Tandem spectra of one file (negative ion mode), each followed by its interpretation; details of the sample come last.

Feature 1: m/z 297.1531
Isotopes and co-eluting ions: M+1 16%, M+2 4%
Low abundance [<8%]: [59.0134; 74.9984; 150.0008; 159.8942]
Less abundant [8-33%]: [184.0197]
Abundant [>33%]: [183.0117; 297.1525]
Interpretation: Likely formula C16H26O3S ([M-H]-, ion C16H25O3S-). Likely class: Benzene and substituted derivatives. Observed at 19.4 min. Energy setting: 35.
Assigned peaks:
297.1525 precursor
184.0197 C8H8O3S-•
183.0117 C8H7O3S-
59.0134 C2H3O2-
Possible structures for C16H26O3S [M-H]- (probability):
4-decan-2-ylbenzenesulfonic acid, CCCCCCCCC(C)c1ccc(S(=O)(=O)O)cc1: 0.09
4-decan-3-ylbenzenesulfonic acid, CCCCCCCC(CC)c1ccc(S(=O)(=O)O)cc1: 0.06
something else: 0.85

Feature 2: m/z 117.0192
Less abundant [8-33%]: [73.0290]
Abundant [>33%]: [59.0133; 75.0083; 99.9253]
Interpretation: The ion is C4H5O4-. Observed at 18.9 min. Energy setting: 35.
Assigned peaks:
75.0083 C2H3O3- loss of C2H2O
73.0290 C3H5O2- loss of CO2
59.0133 C2H3O2- loss of C2H2O2

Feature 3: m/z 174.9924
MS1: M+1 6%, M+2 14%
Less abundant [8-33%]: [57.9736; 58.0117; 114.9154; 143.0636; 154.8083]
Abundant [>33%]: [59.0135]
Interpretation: No confident match or formula. Observed at 17.1 min. Energy setting: 35.

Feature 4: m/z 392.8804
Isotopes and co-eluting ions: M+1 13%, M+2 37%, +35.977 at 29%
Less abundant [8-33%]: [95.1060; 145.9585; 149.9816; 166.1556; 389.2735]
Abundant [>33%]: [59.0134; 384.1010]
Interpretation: Unknown. Observed at 17.8 min. Energy setting: 35.

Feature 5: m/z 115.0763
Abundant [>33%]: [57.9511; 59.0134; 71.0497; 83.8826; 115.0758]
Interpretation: The ion is C6H11O2-. Observed at 20.1 min. Energy setting: 35.
Assigned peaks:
115.0758 precursor
71.0497 C4H7O- loss of C2H4O
59.0134 C2H3O2- loss of C4H8

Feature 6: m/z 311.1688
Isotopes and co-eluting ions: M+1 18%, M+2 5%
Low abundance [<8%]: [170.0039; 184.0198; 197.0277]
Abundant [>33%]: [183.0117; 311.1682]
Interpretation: Likely formula C17H28O3S ([M-H]-, ion C17H27O3S-). Observed at 19.4 min. Energy setting: 35.
Assigned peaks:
311.1682 precursor
197.0277 C9H9O3S-
184.0198 C8H8O3S-•
183.0117 C8H7O3S-
Possible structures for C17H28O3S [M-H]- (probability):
4-undecan-3-ylbenzenesulfonic acid, CCCCCCCCC(CC)c1ccc(S(=O)(=O)O)cc1: 0.13
4-undecan-6-ylbenzenesulfonic acid, CCCCCC(CCCCC)c1ccc(S(=O)(=O)O)cc1: 0.11
C11-LAS, CCCCCCC(CCCC)c1ccc(S(=O)(=O)O)cc1: 0.07
4-undecan-2-ylbenzenesulfonic acid, CCCCCCCCCC(C)c1ccc(S(=O)(=O)O)cc1: 0.07
something else: 0.62

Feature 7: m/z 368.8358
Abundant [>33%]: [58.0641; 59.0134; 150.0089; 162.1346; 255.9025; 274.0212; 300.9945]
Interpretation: Unassigned. Observed at 17.5 min. Energy setting: 35.

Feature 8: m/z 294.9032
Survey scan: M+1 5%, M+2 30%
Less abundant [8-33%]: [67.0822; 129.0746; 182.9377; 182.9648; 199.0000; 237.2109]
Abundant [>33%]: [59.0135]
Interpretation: No confident match or formula. Observed at 16.7 min. Energy setting: 35.

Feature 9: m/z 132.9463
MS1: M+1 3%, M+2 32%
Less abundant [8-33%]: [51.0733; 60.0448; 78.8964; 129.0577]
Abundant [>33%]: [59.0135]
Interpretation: No confident match or formula. Observed at 19.8 min. Energy setting: 35.

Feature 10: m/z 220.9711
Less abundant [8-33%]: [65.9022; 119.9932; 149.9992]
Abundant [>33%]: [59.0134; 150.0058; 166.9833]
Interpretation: Unassigned. Observed at 19.5 min. Energy setting: 35.

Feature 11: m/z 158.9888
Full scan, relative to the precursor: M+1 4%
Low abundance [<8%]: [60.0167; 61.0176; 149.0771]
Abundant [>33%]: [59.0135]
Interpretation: Not annotated. Observed at 16.3 min. Energy setting: 35.

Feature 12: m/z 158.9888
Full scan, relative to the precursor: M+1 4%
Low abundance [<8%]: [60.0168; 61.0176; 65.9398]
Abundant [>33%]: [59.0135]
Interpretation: Not annotated. Observed at 18.5 min. Energy setting: 35.

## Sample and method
Organism: Vibrio cholerae
MS platform: Thermo Fusion Orbitrap
Sample metadata: genotype: wild type; material: bacterial cells; method: hilic neg; strain: N16961 background; sample source: Bacterial origin
Title: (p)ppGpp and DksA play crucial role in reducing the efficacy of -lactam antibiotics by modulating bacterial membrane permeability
